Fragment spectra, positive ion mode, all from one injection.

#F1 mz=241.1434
big peaks [above 25% of base peak]: 107.086 [C8H11+],119.086 [C9H11+],121.101 [C9H13+],123.081 [C8H11O+],125.096 [C8H13O+],159.117 [C12H15+],163.112 [C11H15O+],165.091 [C10H13O2+],177.127 [C12H17O+],181.122 [C11H17O2+],205.122 [C13H17O2+],223.133 [C13H19O3+],241.143 [precursor]
mid-size peaks [5-25%]: 79.055 [C6H7+],81.070 [C6H9+],83.050 [C5H7O+],93.070 [C7H9+],95.086 [C7H11+],99.045 [C5H7O2+],105.070 [C8H9+],109.101 [C8H13+],135.117 [C10H15+],137.096 [C9H13O+],145.101 [C11H13+],147.080 [C10H11O+],187.112 [C13H15O+],195.138 [C12H19O2+]
small peaks [below 5%]: 137.132 [C10H17+]
Annotation: Likely formula C13H20O4 ([M+H]+, ion C13H21O4+). Confidence 0.86. Retention time: 5.3 min.

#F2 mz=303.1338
big peaks [above 25% of base peak]: 257.128 [C15H17N2O2+]
mid-size peaks [5-25%]: 229.134 [C14H17N2O+],285.123 [C16H17N2O3+],303.132 [precursor]
Annotation: Likely formula C16H18N2O4 ([M+H]+, ion C16H19N2O4+). Confidence 0.90. Retention time: 5.4 min.
Possible structures for C16H18N2O4 [M+H]+ (probability): 0.10 C=CC1=C(C)C(=CC2=C(C)C(CCC(=O)O)C(=O)N2)NC1=O | 0.07 CCC1=C(C)C(=O)NC1=CC1=NC(=O)C(CCC(=O)O)=C1C (in silico) | 0.83 other

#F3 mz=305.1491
big peaks [above 25% of base peak]: 245.128 [C14H17N2O2+],287.139 [C16H19N2O3+]
mid-size peaks [5-25%]: 138.091 [C8H12NO+],200.107 [C13H14NO+],214.123 [C14H16NO+],217.134 [C13H17N2O+],242.118 [C15H16NO2+],243.150 [C15H19N2O+],259.143
small peaks [below 5%]: 122.060 [C7H8NO+],150.055 [C8H8NO2+]
Annotation: Likely formula C16H20N2O4 ([M+H]+, ion C16H21N2O4+). Class: Pyrrolines. Confidence 0.97. Retention time: 5.4 min.
Possible structures for C16H20N2O4 [M+H]+ (probability): 0.15 CCC1=C(C=C2NC(=O)C(CCC(=O)O)=C2C)NC(=O)C1C | 0.14 CCC1C(=O)NC(C=C2NC(=O)C(CCC(=O)O)=C2C)=C1C | 0.71 other

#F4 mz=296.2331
big peaks [above 25% of base peak]: 296.233 [precursor]
mid-size peaks [5-25%]: 85.065 [C5H9O+],102.092 [C5H12NO+],144.113 [C6H14N3O+],212.176 [C11H22N3O+],228.171 [C11H22N3O2+],258.132
small peaks [below 5%]: 84.081 [C5H10N+],95.050 [C6H7O+],100.076 [C5H10NO+],126.103 [C6H12N3+],127.087 [C6H11N2O+],169.097 [C8H13N2O2+],172.108 [C7H14N3O2+],210.037,210.160 [C11H20N3O+],215.107,233.117,246.114,253.080,260.132,261.114,277.863,278.143,278.175
Annotation: Likely formula C16H29N3O2 ([M+H]+, ion C16H30N3O2+). Confidence 0.74. Retention time: 5.5 min.

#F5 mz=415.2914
big peaks [above 25% of base peak]: 86.097 [C5H12N+],143.118 [C7H15N2O+],157.134 [C8H17N2O+],185.128 [C9H17N2O2+],231.170 [C11H23N2O3+]
mid-size peaks [5-25%]: 132.102 [C6H14NO2+],162.058,171.113 [C8H15N2O2+],239.175 [C13H23N2O2+],284.197 [C14H26N3O3+]
small peaks [below 5%]: 302.208 [C14H28N3O4+]
Annotation: Likely formula C20H38N4O5 ([M+H]+, ion C20H39N4O5+). Confidence 0.94. Retention time: 5.5 min.

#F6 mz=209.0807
big peaks [above 25% of base peak]: 209.080 [precursor]
mid-size peaks [5-25%]: 148.052 [C9H8O2+•],165.054 [C9H9O3+],166.062 [C9H10O3+•],176.046 [C10H8O3+•],181.049 [C9H9O4+],194.057 [C10H10O4+•]
small peaks [below 5%]: 91.055 [C7H7+],107.049 [C7H7O+],119.049 [C8H7O+],120.057 [C8H8O+•],123.044 [C7H7O2+],135.044 [C8H7O2+],136.052 [C8H8O2+•],137.059 [C8H9O2+],147.044 [C9H7O2+],149.059 [C9H9O2+],151.039 [C8H7O3+],153.054 [C8H9O3+],163.039 [C9H7O3+],179.034 [C9H7O4+],193.049 [C10H9O4+]
Annotation: Composition C11H13O4+; not identified further. Confidence 1.00. Retention time: 5.5 min.

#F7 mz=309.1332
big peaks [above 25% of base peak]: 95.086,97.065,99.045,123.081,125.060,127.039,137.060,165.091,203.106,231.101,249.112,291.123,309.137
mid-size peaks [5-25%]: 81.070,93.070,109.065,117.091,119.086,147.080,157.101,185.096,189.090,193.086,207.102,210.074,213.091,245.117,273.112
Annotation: No confident match or formula. Retention time: 5.6 min.

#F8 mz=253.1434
big peaks [above 25% of base peak]: 99.044,105.070 [C8H9+],107.086 [C8H11+],109.065 [C7H9O+],119.086 [C9H11+],123.081 [C8H11O+],147.117 [C11H15+],151.075 [C9H11O2+],161.096 [C11H13O+],171.117 [C13H15+],175.112 [C12H15O+],189.127 [C13H17O+],193.122 [C12H17O2+],207.138 [C13H19O2+],217.122 [C14H17O2+],235.133 [C14H19O3+],253.141 [precursor]
mid-size peaks [5-25%]: 81.070 [C6H9+],83.050 [C5H7O+],93.070 [C7H9+],95.086 [C7H11+],97.065 [C6H9O+],109.101 [C8H13+],133.101 [C10H13+],135.080 [C9H11O+],157.101,199.111,235.168
Annotation: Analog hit: artemisinin | CC1CCC2C(C)C(=O)OC3OC4(C)CCC1C32OO4 | [M+H-H2O]+ | delta -12.0000 | -C. That gives C14H21O4+. The link is tentative. Retention time: 5.6 min.

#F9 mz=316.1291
big peaks [above 25% of base peak]: 146.060 [C9H8NO+],199.123 [C13H15N2+],270.124 [C15H16N3O2+]
mid-size peaks [5-25%]: 97.076 [C5H9N2+],98.060 [C5H8NO+],120.081 [C8H10N+],156.081 [C11H10N+],229.097 [C13H13N2O2+],242.129 [C14H16N3O+]
Annotation: Likely formula C16H17N3O4 ([M+H]+, ion C16H18N3O4+). Confidence 0.79. Retention time: 5.7 min.

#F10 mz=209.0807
big peaks [above 25% of base peak]: 209.081 [precursor]
mid-size peaks [5-25%]: 91.055 [C7H7+],107.086 [C8H11+],109.065 [C7H9O+],145.101,149.096,163.112,165.055 [C9H9O3+],166.063 [C9H10O3+•],181.050 [C9H9O4+],191.107,191.143,194.057 [C10H10O4+•]
small peaks [below 5%]: 93.070 [C7H9+],95.050 [C6H7O+],105.070 [C8H9+],107.049 [C7H7O+],120.057 [C8H8O+•],121.101 [C9H13+],123.081 [C8H11O+],135.081 [C9H11O+],135.117,136.052 [C8H8O2+•],137.060 [C8H9O2+],148.052 [C9H8O2+•],153.055 [C8H9O3+],153.091 [C9H13O2+],176.047 [C10H8O3+•]
Annotation: Composition C11H13O4+; not identified further. Confidence 1.00. Retention time: 5.7 min.

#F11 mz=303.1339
big peaks [above 25% of base peak]: 257.128 [C15H17N2O2+]
mid-size peaks [5-25%]: 229.134 [C14H17N2O+],285.123,303.131
Annotation: Composition C16H19N2O4+; not identified further. Confidence 1.00. Retention time: 5.8 min.

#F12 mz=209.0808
big peaks [above 25% of base peak]: 209.081 [precursor]
mid-size peaks [5-25%]: 91.055 [C7H7+],93.070 [C7H9+],107.086 [C8H11+],109.065 [C7H9O+],121.101 [C9H13+],123.081 [C8H11O+],135.080 [C9H11O+],145.101,149.096,153.091 [C9H13O2+],163.075 [C10H11O2+],163.112,165.055 [C9H9O3+],166.063 [C9H10O3+•],181.049 [C9H9O4+],191.106,191.143,194.057 [C10H10O4+•]
small peaks [below 5%]: 81.070 [C6H9+],105.070 [C8H9+],109.101 [C8H13+],119.086 [C9H11+],131.086 [C10H11+],133.101,148.052 [C9H8O2+•],151.112,176.047 [C10H8O3+•]
Annotation: Composition C11H13O4+; not identified further. Confidence 1.00. Retention time: 5.8 min.

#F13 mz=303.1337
big peaks [above 25% of base peak]: 257.128 [C15H17N2O2+],285.123 [C16H17N2O3+]
mid-size peaks [5-25%]: 229.133 [C14H17N2O+],243.113 [C14H15N2O2+],303.132 [precursor]
small peaks [below 5%]: 212.107 [C14H14NO+],215.082 [C12H11N2O2+],228.088,229.099
Annotation: Composition C16H19N2O4+; not identified further. Confidence 1.00. Retention time: 5.9 min.

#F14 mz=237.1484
big peaks [above 25% of base peak]: 173.132 [C13H17+],177.127 [C12H17O+],191.143 [C13H19O+],219.138 [C14H19O2+],237.148 [precursor]
mid-size peaks [5-25%]: 93.070 [C7H9+],95.086 [C7H11+],105.070 [C8H9+],107.086 [C8H11+],109.065 [C7H9O+],111.044 [C6H7O2+],119.086 [C9H11+],121.101 [C9H13+],131.086 [C10H11+],133.101 [C10H13+],135.080 [C9H11O+],135.117 [C10H15+],145.101 [C11H13+],149.096 [C10H13O+],151.112 [C10H15O+],153.091 [C9H13O2+],159.117 [C12H15+],163.111 [C11H15O+],169.088,177.092 [C11H13O2+],191.107 [C12H15O2+],201.127 [C14H17O+],219.101
Annotation: Composition C14H21O3+; not identified further. Confidence 1.00. Retention time: 5.9 min.

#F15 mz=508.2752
big peaks [above 25% of base peak]: 81.070 [C6H9+],95.086 [C7H11+],121.101 [C9H13+],192.050 [C6H10NO6+],234.061 [C8H12NO7+],454.243 [C23H36NO8+],472.254 [C23H38NO9+],490.265 [C23H40NO10+],508.278 [precursor]
mid-size peaks [5-25%]: 79.055 [C6H7+],93.070 [C7H9+],107.086 [C8H11+],109.101 [C8H13+],112.040 [C5H6NO2+],119.086 [C9H11+],133.101 [C10H13+],135.117 [C10H15+],147.117 [C11H15+],156.029 [C6H6NO4+],164.056 [C5H10NO5+],198.040 [C8H8NO5+],206.066 [C7H12NO6+],216.050 [C8H10NO6+],218.066 [C8H12NO6+],236.237 [C16H30N+],280.228 [C17H30NO2+],298.238 [C17H32NO3+],436.234 [C23H34NO7+]
Annotation: Composition C23H42NO11+; not identified further. Confidence 0.93. Retention time: 6.2 min.

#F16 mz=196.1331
big peaks [above 25% of base peak]: 128.118,178.123 [C11H16NO+],196.133 [precursor]
mid-size peaks [5-25%]: 150.091 [C9H12NO+]
Annotation: Composition C11H18NO2+; not identified further. Confidence 1.00. Retention time: 6.2 min.

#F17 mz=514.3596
big peaks [above 25% of base peak]: 86.097 [C5H12N+],143.118 [C7H15N2O+],171.113 [C8H15N2O2+],199.180 [C11H23N2O+],227.175 [C12H23N2O2+],298.212 [C15H28N3O3+]
mid-size peaks [5-25%]: 118.086 [C5H12NO2+],185.128 [C9H17N2O2+],217.155 [C10H21N2O3+],284.197 [C14H26N3O3+],288.191 [C13H26N3O4+],369.286 [C19H37N4O3+],397.280 [C20H37N4O4+]
small peaks [below 5%]: 514.360 [precursor]
Annotation: Likely formula C25H47N5O6 ([M+H]+, ion C25H48N5O6+). Confidence 0.95. Retention time: 6.3 min.

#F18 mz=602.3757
big peaks [above 25% of base peak]: 86.097 [C5H12N+],227.103 [C10H15N2O4+],584.368 [C28H50N5O8+]
mid-size peaks [5-25%]: 126.055 [C6H8NO2+],181.098 [C9H13N2O2+],183.077 [C8H11N2O3+],199.108 [C9H15N2O3+],209.091 [C8H11N5O2+•],294.181 [C15H24N3O3+],312.192 [C15H26N3O4+],322.176,340.186,400.209 [C18H30N3O7+],425.275 [C20H41O9+],453.269
small peaks [below 5%]: 120.081 [C8H10N+],187.144 [C9H19N2O2+],227.176 [C12H23N2O2+]
Annotation: Likely formula C28H51N5O9 ([M+H]+, ion C28H52N5O9+). Class: Carboxylic acids and derivatives. Confidence 0.94. Retention time: 6.5 min.

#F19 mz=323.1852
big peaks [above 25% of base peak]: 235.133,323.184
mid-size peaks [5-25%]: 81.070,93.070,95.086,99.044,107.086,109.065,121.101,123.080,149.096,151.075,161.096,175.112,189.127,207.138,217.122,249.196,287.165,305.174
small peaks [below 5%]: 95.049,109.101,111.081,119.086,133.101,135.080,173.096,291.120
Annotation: No confident match or formula. Retention time: 6.6 min.

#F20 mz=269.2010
big peaks [above 25% of base peak]: 226.146 [C15H18N2+•]
mid-size peaks [5-25%]: 211.123 [C14H15N2+],223.145,269.200 [precursor]
Annotation: Likely formula C18H24N2 ([M+H]+, ion C18H25N2+). Confidence 0.96. Retention time: 6.8 min.
Possible structures for C18H24N2 [M+H]+ (probability): 0.22 4-N-phenyl-1-N,4-N-di(propan-2-yl)benzene-1,4-diamine, CC(C)Nc1ccc(N(c2ccccc2)C(C)C)cc1 | 0.03 N-propan-2-yl-4-[4-(propan-2-ylamino)phenyl]aniline, CC(C)Nc1ccc(-c2ccc(NC(C)C)cc2)cc1 | 0.75 other

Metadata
Source given for the study: environmental samples
Mass spectrometer: Q Exactive
Preparation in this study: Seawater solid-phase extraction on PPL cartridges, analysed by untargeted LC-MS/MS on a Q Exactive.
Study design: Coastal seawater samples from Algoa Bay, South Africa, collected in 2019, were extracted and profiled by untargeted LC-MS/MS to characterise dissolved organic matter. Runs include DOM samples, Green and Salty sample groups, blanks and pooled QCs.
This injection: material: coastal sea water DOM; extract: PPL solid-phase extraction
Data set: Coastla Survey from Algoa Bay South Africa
